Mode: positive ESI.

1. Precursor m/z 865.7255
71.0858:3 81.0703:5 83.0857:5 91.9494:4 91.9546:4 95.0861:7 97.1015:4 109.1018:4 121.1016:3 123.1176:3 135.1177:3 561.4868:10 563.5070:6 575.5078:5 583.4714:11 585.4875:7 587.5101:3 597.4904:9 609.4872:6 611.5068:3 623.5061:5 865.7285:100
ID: Likely formula C54H98O6 ([M+Na]+, ion C54H98NaO6+). Retention 20.6 min. Collision energy 27.5.
Peaks:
- 71.0858 = C5H11+
- 81.0703 = C6H9+
- 83.0857 = C6H11+
- 95.0861 = C7H11+
- 97.1015 = C7H13+
- 109.1018 = C8H13+
- 121.1016 = C9H13+
- 123.1176 = C9H15+
- 135.1177 = C10H15+
- 587.5101 = C38H67O4+
- 609.4872 = C38H66NaO4+
- 623.5061 = C39H68NaO4+
- 865.7285 = C54H98NaO6+ (precursor)

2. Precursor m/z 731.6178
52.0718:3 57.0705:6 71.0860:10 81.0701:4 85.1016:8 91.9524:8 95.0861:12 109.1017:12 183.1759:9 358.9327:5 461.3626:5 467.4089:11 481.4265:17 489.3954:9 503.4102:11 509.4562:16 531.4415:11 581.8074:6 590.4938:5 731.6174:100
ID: Tentative composition C44H84NaO6+. Retention 19.1 min. Collision energy 27.5.
Peaks:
- 57.0705 = C4H9+
- 71.0860 = C5H11+
- 81.0701 = C6H9+
- 85.1016 = C6H13+
- 95.0861 = C7H11+
- 109.1017 = C8H13+
- 183.1759 = C12H23O+
- 461.3626 = C27H50NaO4+
- 489.3954 = C29H54NaO4+
- 503.4102 = C30H56NaO4+
- 531.4415 = C32H60NaO4+
- 731.6174 = C44H84NaO6+ (precursor)

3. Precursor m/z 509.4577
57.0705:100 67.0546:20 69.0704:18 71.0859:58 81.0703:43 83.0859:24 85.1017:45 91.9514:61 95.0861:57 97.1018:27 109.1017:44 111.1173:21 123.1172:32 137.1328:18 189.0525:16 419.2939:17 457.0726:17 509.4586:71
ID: Tentative composition C32H61O4+. Retention 19.1 min. Collision energy 27.5.
Peaks:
- 57.0705 = C4H9+
- 67.0546 = C5H7+
- 69.0704 = C5H9+
- 71.0859 = C5H11+
- 81.0703 = C6H9+
- 83.0859 = C6H11+
- 85.1017 = C6H13+
- 95.0861 = C7H11+
- 97.1018 = C7H13+
- 109.1017 = C8H13+
- 111.1173 = C8H15+
- 123.1172 = C9H15+
- 137.1328 = C10H17+
- 509.4586 = C32H61O4+ (precursor)

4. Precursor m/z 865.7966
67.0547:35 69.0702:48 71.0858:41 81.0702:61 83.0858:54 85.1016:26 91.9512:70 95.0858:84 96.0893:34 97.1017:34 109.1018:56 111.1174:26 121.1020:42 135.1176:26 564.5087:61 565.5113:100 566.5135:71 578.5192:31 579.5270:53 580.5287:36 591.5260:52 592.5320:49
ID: Composition C53H105N2O6+; not identified further. This ion alone may not settle the call. Retention 21.0 min. Collision energy 27.5.
Peaks:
- 67.0547 = C5H7+
- 69.0702 = C5H9+
- 71.0858 = C5H11+
- 81.0702 = C6H9+
- 83.0858 = C6H11+
- 85.1016 = C6H13+
- 95.0858 = C7H11+
- 97.1017 = C7H13+
- 109.1018 = C8H13+
- 111.1174 = C8H15+
- 121.1020 = C9H13+
- 135.1176 = C10H15+
- 566.5135 = C35H68NO4+
- 578.5192 = C36H68NO4+
- 580.5287 = C36H70NO4+
- 592.5320 = C37H70NO4+

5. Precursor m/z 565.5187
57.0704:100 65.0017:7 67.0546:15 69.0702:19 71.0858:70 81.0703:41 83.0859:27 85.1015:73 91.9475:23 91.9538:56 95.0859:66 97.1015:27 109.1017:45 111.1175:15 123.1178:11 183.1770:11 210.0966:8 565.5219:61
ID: Tentative composition C36H69O4+. Retention 20.6 min. Collision energy 27.5.
Peaks:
- 57.0704 = C4H9+
- 65.0017 = C4HO+
- 67.0546 = C5H7+
- 69.0702 = C5H9+
- 71.0858 = C5H11+
- 81.0703 = C6H9+
- 83.0859 = C6H11+
- 85.1015 = C6H13+
- 95.0859 = C7H11+
- 97.1015 = C7H13+
- 109.1017 = C8H13+
- 111.1175 = C8H15+
- 123.1178 = C9H15+
- 565.5219 = C36H69O4+ (precursor)

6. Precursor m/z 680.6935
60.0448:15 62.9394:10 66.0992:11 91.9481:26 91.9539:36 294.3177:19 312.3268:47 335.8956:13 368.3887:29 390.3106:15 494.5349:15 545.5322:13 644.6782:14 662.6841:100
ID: [M+H]+ of Cer 44:0;O2, C44H89NO3. Retention 19.3 min. Collision energy 27.5.
Peaks:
- 60.0448 = C2H6NO+
- 294.3177 = C20H40N+
- 312.3268 = C20H42NO+
- 368.3887 = C24H50NO+
- 494.5349 = C33H68NO+ loss of C11H22O2
- 644.6782 = C44H86NO+ loss of 2 H2O
- 662.6841 = C44H88NO2+ loss of H2O

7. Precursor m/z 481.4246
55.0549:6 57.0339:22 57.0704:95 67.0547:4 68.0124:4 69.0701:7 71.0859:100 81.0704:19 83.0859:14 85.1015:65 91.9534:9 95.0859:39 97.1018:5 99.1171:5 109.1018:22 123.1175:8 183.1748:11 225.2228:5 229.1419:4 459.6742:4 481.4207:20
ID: Tentative composition C30H57O4+. Retention 20.0 min. Collision energy 27.5.
Peaks:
- 55.0549 = C4H7+
- 57.0339 = C3H5O+
- 57.0704 = C4H9+
- 67.0547 = C5H7+
- 69.0701 = C5H9+
- 71.0859 = C5H11+
- 81.0704 = C6H9+
- 83.0859 = C6H11+
- 85.1015 = C6H13+
- 95.0859 = C7H11+
- 97.1018 = C7H13+
- 99.1171 = C7H15+
- 109.1018 = C8H13+
- 123.1175 = C9H15+
- 183.1748 = C12H23O+
- 225.2228 = C15H29O+

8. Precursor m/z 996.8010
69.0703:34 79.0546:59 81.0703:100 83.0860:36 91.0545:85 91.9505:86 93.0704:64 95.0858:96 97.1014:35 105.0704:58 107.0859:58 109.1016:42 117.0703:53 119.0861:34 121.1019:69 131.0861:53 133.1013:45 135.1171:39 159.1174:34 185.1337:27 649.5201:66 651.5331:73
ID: Composition C65H106NO6+; not identified further. Likely class: Glycerolipids. Retention 20.0 min. Collision energy 27.5.
Peaks:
- 69.0703 = C5H9+
- 79.0546 = C6H7+
- 81.0703 = C6H9+
- 83.0860 = C6H11+
- 91.0545 = C7H7+
- 93.0704 = C7H9+
- 95.0858 = C7H11+
- 97.1014 = C7H13+
- 105.0704 = C8H9+
- 107.0859 = C8H11+
- 109.1016 = C8H13+
- 117.0703 = C9H9+
- 119.0861 = C9H11+
- 121.1019 = C9H13+
- 131.0861 = C10H11+
- 133.1013 = C10H13+
- 135.1171 = C10H15+
- 159.1174 = C12H15+
- 185.1337 = C14H17+
- 649.5201 = C43H69O4+
- 651.5331 = C43H71O4+

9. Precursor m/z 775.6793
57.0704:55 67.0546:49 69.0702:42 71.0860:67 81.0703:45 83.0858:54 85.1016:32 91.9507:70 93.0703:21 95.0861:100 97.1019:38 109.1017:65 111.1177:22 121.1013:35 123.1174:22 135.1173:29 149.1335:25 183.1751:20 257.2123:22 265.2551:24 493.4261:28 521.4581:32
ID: Likely formula C49H90O6 ([M+H]+, ion C49H91O6+). Retention 19.6 min. Collision energy 27.5.
Peaks:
- 57.0704 = C4H9+
- 67.0546 = C5H7+
- 69.0702 = C5H9+
- 71.0860 = C5H11+
- 81.0703 = C6H9+
- 83.0858 = C6H11+
- 85.1016 = C6H13+
- 93.0703 = C7H9+
- 95.0861 = C7H11+
- 97.1019 = C7H13+
- 109.1017 = C8H13+
- 111.1177 = C8H15+
- 121.1013 = C9H13+
- 123.1174 = C9H15+
- 135.1173 = C10H15+
- 149.1335 = C11H17+
- 183.1751 = C12H23O+
- 257.2123 = C15H29O3+
- 265.2551 = C18H33O+
- 493.4261 = C31H57O4+
- 521.4581 = C33H61O4+

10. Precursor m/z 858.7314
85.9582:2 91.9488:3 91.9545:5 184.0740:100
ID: Likely formula C50H100NO7P ([M+H]+, ion C50H101NO7P+). Retention 19.0 min. Collision energy 27.5.
Peaks:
- 184.0740 = C5H15NO4P+

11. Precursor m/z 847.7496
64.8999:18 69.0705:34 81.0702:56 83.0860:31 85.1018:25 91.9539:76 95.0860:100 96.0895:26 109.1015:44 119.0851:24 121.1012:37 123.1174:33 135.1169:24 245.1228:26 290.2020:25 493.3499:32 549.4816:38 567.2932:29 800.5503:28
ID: Composition C52H99N2O6+; not identified further. This ion alone may not settle the call. Retention 19.8 min. Collision energy 27.5.
Peaks:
- 69.0705 = C5H9+
- 81.0702 = C6H9+
- 83.0860 = C6H11+
- 85.1018 = C6H13+
- 95.0860 = C7H11+
- 109.1015 = C8H13+
- 119.0851 = C9H11+
- 121.1012 = C9H13+
- 123.1174 = C9H15+
- 135.1169 = C10H15+
- 549.4816 = C30H65N2O6+

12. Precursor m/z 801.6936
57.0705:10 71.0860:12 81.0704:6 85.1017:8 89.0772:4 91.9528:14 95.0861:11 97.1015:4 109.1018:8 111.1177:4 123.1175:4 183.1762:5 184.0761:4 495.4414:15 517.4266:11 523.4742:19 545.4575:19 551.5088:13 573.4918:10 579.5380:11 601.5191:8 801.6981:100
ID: Tentative composition C49H94NaO6+. Retention 20.9 min. Collision energy 27.5.
Peaks:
- 57.0705 = C4H9+
- 71.0860 = C5H11+
- 81.0704 = C6H9+
- 85.1017 = C6H13+
- 95.0861 = C7H11+
- 97.1015 = C7H13+
- 109.1018 = C8H13+
- 111.1177 = C8H15+
- 123.1175 = C9H15+
- 183.1762 = C12H23O+
- 517.4266 = C31H58NaO4+
- 545.4575 = C33H62NaO4+
- 551.5088 = C35H67O4+
- 573.4918 = C35H66NaO4+
- 601.5191 = C37H70NaO4+
- 801.6981 = C49H94NaO6+ (precursor)

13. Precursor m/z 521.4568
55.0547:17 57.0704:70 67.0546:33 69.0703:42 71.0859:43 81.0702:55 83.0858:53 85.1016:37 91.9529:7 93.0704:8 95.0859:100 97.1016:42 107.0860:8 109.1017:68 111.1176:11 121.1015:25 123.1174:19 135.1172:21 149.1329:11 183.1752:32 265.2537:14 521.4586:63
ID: Composition C33H61O4+; not identified further. Likely class: Glycerolipids. Retention 19.5 min. Collision energy 27.5.
Peaks:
- 55.0547 = C4H7+
- 57.0704 = C4H9+
- 67.0546 = C5H7+
- 69.0703 = C5H9+
- 71.0859 = C5H11+
- 81.0702 = C6H9+
- 83.0858 = C6H11+
- 85.1016 = C6H13+
- 93.0704 = C7H9+
- 95.0859 = C7H11+
- 97.1016 = C7H13+
- 107.0860 = C8H11+
- 109.1017 = C8H13+
- 111.1176 = C8H15+
- 121.1015 = C9H13+
- 123.1174 = C9H15+
- 135.1172 = C10H15+
- 149.1329 = C11H17+
- 183.1752 = C12H23O+
- 265.2537 = C18H33O+
- 521.4586 = C33H61O4+ (precursor)

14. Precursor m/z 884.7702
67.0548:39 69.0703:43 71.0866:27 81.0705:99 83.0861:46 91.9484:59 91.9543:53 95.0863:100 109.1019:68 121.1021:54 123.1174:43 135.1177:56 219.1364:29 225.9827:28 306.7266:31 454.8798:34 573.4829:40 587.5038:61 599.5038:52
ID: triacylglycerol; TG 53:5; C56H98O6; [M+NH4]+. Retention 20.2 min. Collision energy 27.5.
Peaks:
- 67.0548 = C5H7+
- 69.0703 = C5H9+
- 71.0866 = C5H11+
- 81.0705 = C6H9+
- 83.0861 = C6H11+
- 95.0863 = C7H11+
- 109.1019 = C8H13+
- 121.1021 = C9H13+
- 123.1174 = C9H15+
- 135.1177 = C10H15+
- 587.5038 = C38H67O4+
- 599.5038 = C39H67O4+

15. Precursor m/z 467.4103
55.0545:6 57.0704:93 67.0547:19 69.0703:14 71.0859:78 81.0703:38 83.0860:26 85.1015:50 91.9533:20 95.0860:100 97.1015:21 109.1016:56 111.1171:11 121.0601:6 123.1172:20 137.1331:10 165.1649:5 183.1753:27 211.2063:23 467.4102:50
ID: Composition C29H55O4+; not identified further. Likely class: Glycerolipids. Possibly formed in the source. Retention 19.1 min. Collision energy 27.5.
Peaks:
- 55.0545 = C4H7+
- 57.0704 = C4H9+
- 67.0547 = C5H7+
- 69.0703 = C5H9+
- 71.0859 = C5H11+
- 81.0703 = C6H9+
- 83.0860 = C6H11+
- 85.1015 = C6H13+
- 95.0860 = C7H11+
- 97.1015 = C7H13+
- 109.1016 = C8H13+
- 111.1171 = C8H15+
- 123.1172 = C9H15+
- 137.1331 = C10H17+
- 165.1649 = C12H21+
- 183.1753 = C12H23O+
- 211.2063 = C14H27O+
- 467.4102 = C29H55O4+ (precursor)

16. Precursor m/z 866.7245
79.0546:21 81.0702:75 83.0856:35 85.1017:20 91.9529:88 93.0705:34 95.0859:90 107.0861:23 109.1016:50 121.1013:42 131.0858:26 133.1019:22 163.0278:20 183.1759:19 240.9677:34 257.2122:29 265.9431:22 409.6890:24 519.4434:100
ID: Likely formula C55H92O6 ([M+NH4]+, ion C55H96NO6+). Retention 19.0 min. Collision energy 27.5.
Peaks:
- 79.0546 = C6H7+
- 81.0702 = C6H9+
- 83.0856 = C6H11+
- 85.1017 = C6H13+
- 93.0705 = C7H9+
- 95.0859 = C7H11+
- 107.0861 = C8H11+
- 109.1016 = C8H13+
- 121.1013 = C9H13+
- 131.0858 = C10H11+
- 133.1019 = C10H13+
- 183.1759 = C12H23O+
- 257.2122 = C15H29O3+
- 519.4434 = C33H59O4+

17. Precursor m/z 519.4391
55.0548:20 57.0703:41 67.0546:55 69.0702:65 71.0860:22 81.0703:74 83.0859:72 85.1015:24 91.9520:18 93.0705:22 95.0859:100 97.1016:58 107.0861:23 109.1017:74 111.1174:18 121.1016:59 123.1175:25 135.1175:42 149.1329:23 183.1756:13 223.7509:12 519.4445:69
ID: Composition C33H59O4+; not identified further. Retention 19.6 min. Collision energy 27.5.
Peaks:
- 55.0548 = C4H7+
- 57.0703 = C4H9+
- 67.0546 = C5H7+
- 69.0702 = C5H9+
- 71.0860 = C5H11+
- 81.0703 = C6H9+
- 83.0859 = C6H11+
- 85.1015 = C6H13+
- 93.0705 = C7H9+
- 95.0859 = C7H11+
- 97.1016 = C7H13+
- 107.0861 = C8H11+
- 109.1017 = C8H13+
- 111.1174 = C8H15+
- 121.1016 = C9H13+
- 123.1175 = C9H15+
- 135.1175 = C10H15+
- 149.1329 = C11H17+
- 183.1756 = C12H23O+
- 519.4445 = C33H59O4+ (precursor)

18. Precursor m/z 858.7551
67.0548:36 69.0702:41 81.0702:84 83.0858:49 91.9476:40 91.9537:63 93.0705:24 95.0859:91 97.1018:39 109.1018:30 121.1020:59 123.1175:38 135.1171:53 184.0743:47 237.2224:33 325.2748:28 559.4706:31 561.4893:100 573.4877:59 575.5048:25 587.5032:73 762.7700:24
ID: Precursor ion composition C54H100NO6+; no structure assigned. Retention 20.1 min. Collision energy 27.5.
Peaks:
- 67.0548 = C5H7+
- 69.0702 = C5H9+
- 81.0702 = C6H9+
- 83.0858 = C6H11+
- 93.0705 = C7H9+
- 95.0859 = C7H11+
- 97.1018 = C7H13+
- 109.1018 = C8H13+
- 121.1020 = C9H13+
- 123.1175 = C9H15+
- 135.1171 = C10H15+
- 237.2224 = C16H29O+
- 325.2748 = C20H37O3+
- 559.4706 = C36H63O4+
- 561.4893 = C36H65O4+
- 573.4877 = C37H65O4+
- 575.5048 = C37H67O4+
- 587.5032 = C38H67O4+

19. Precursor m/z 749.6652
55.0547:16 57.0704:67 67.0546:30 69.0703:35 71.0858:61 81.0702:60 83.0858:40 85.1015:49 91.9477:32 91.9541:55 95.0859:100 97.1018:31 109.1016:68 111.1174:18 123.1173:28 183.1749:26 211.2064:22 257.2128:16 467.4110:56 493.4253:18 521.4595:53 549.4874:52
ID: Likely formula C47H88O6 ([M+H]+, ion C47H89O6+). Retention 19.7 min. Collision energy 27.5.
Peaks:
- 55.0547 = C4H7+
- 57.0704 = C4H9+
- 67.0546 = C5H7+
- 69.0703 = C5H9+
- 71.0858 = C5H11+
- 81.0702 = C6H9+
- 83.0858 = C6H11+
- 85.1015 = C6H13+
- 95.0859 = C7H11+
- 97.1018 = C7H13+
- 109.1016 = C8H13+
- 111.1174 = C8H15+
- 123.1173 = C9H15+
- 183.1749 = C12H23O+
- 211.2064 = C14H27O+
- 257.2128 = C15H29O3+
- 467.4110 = C29H55O4+
- 493.4253 = C31H57O4+
- 521.4595 = C33H61O4+
- 549.4874 = C35H65O4+

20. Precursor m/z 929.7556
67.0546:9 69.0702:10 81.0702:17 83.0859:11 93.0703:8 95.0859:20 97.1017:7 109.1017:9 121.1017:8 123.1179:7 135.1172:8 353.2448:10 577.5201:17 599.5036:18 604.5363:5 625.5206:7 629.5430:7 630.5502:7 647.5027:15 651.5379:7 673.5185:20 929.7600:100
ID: Tentative composition C59H102NaO6+. Retention 20.8 min. Collision energy 27.5.
Peaks:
- 67.0546 = C5H7+
- 69.0702 = C5H9+
- 81.0702 = C6H9+
- 83.0859 = C6H11+
- 93.0703 = C7H9+
- 95.0859 = C7H11+
- 97.1017 = C7H13+
- 109.1017 = C8H13+
- 121.1017 = C9H13+
- 123.1179 = C9H15+
- 135.1172 = C10H15+
- 353.2448 = C22H34NaO2+
- 673.5185 = C43H70NaO4+
- 929.7600 = C59H102NaO6+ (precursor)

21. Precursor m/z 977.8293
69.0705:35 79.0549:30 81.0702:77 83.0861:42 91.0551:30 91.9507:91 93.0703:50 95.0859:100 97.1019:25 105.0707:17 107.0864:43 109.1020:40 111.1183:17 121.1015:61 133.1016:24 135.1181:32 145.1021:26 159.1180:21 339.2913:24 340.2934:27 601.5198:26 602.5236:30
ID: Composition C62H109N2O6+; not identified further. This ion alone may not settle the call. Retention 20.7 min. Collision energy 27.5.
Peaks:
- 69.0705 = C5H9+
- 79.0549 = C6H7+
- 81.0702 = C6H9+
- 83.0861 = C6H11+
- 91.0551 = C7H7+
- 93.0703 = C7H9+
- 95.0859 = C7H11+
- 97.1019 = C7H13+
- 105.0707 = C8H9+
- 107.0864 = C8H11+
- 109.1020 = C8H13+
- 111.1183 = C8H15+
- 121.1015 = C9H13+
- 133.1016 = C10H13+
- 135.1181 = C10H15+
- 145.1021 = C11H13+
- 159.1180 = C12H15+
- 339.2913 = C21H39O3+

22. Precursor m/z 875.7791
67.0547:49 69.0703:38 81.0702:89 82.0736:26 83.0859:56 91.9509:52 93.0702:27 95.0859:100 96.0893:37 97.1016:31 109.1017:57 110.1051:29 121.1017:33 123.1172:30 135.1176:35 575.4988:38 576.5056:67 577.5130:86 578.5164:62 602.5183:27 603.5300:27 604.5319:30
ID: Composition C54H103N2O6+; not identified further. This ion alone may not settle the call. Retention 20.4 min. Collision energy 27.5.
Peaks:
- 67.0547 = C5H7+
- 69.0703 = C5H9+
- 81.0702 = C6H9+
- 83.0859 = C6H11+
- 93.0702 = C7H9+
- 95.0859 = C7H11+
- 97.1016 = C7H13+
- 109.1017 = C8H13+
- 121.1017 = C9H13+
- 123.1172 = C9H15+
- 135.1176 = C10H15+
- 575.4988 = C32H67N2O6+
- 576.5056 = C36H66NO4+
- 577.5130 = C32H69N2O6+
- 578.5164 = C36H68NO4+
- 602.5183 = C38H68NO4+
- 603.5300 = C34H71N2O6+
- 604.5319 = C38H70NO4+

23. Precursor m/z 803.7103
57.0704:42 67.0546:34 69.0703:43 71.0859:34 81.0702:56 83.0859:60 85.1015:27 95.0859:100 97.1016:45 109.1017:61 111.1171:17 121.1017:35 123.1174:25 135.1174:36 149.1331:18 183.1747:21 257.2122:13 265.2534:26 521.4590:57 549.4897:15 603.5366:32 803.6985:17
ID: Likely formula C51H94O6 ([M+H]+, ion C51H95O6+). Retention 20.2 min. Collision energy 27.5.
Peaks:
- 57.0704 = C4H9+
- 67.0546 = C5H7+
- 69.0703 = C5H9+
- 71.0859 = C5H11+
- 81.0702 = C6H9+
- 83.0859 = C6H11+
- 85.1015 = C6H13+
- 95.0859 = C7H11+
- 97.1016 = C7H13+
- 109.1017 = C8H13+
- 111.1171 = C8H15+
- 121.1017 = C9H13+
- 123.1174 = C9H15+
- 135.1174 = C10H15+
- 149.1331 = C11H17+
- 183.1747 = C12H23O+
- 257.2122 = C15H29O3+
- 265.2534 = C18H33O+
- 521.4590 = C33H61O4+
- 549.4897 = C35H65O4+
- 603.5366 = C39H71O4+

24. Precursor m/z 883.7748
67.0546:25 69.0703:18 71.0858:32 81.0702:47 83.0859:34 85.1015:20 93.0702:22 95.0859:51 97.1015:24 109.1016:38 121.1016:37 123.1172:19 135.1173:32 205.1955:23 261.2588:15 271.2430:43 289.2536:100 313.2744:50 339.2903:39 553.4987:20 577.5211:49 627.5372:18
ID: Likely formula C57H102O6 ([M+H]+, ion C57H103O6+). Retention 21.0 min. Collision energy 27.5.
Peaks:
- 67.0546 = C5H7+
- 69.0703 = C5H9+
- 71.0858 = C5H11+
- 81.0702 = C6H9+
- 83.0859 = C6H11+
- 85.1015 = C6H13+
- 93.0702 = C7H9+
- 95.0859 = C7H11+
- 97.1015 = C7H13+
- 109.1016 = C8H13+
- 121.1016 = C9H13+
- 123.1172 = C9H15+
- 135.1173 = C10H15+
- 205.1955 = C15H25+
- 261.2588 = C19H33+
- 271.2430 = C20H31+
- 289.2536 = C20H33O+
- 313.2744 = C19H37O3+
- 339.2903 = C21H39O3+
- 553.4987 = C38H65O2+
- 577.5211 = C37H69O4+
- 627.5372 = C41H71O4+

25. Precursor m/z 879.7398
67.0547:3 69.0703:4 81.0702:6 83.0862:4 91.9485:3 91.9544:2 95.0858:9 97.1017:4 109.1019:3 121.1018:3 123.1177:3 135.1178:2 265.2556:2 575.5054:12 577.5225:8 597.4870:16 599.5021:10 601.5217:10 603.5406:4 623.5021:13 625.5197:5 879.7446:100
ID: Likely formula C55H100O6 ([M+Na]+, ion C55H100NaO6+). Likely class: Glycerolipids. Retention 20.8 min. Collision energy 27.5.
Peaks:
- 67.0547 = C5H7+
- 69.0703 = C5H9+
- 81.0702 = C6H9+
- 83.0862 = C6H11+
- 95.0858 = C7H11+
- 97.1017 = C7H13+
- 109.1019 = C8H13+
- 121.1018 = C9H13+
- 123.1177 = C9H15+
- 135.1178 = C10H15+
- 265.2556 = C18H33O+
- 603.5406 = C39H71O4+
- 623.5021 = C39H68NaO4+
- 879.7446 = C55H100NaO6+ (precursor)

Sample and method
Species: Mus musculus
MS platform: Thermo Q Exactive Orbitrap
Study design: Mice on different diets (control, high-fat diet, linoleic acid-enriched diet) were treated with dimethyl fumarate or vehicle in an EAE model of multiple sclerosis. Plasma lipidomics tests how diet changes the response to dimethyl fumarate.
Medium: linoleic acid-enriched diet
Material: blood plasma
Treatment: dimethyl fumarate
This injection: chromatography: Reversed phase; Thermo Acclaim C30 (150 x 2.1mm,3um); diet: LA
Project: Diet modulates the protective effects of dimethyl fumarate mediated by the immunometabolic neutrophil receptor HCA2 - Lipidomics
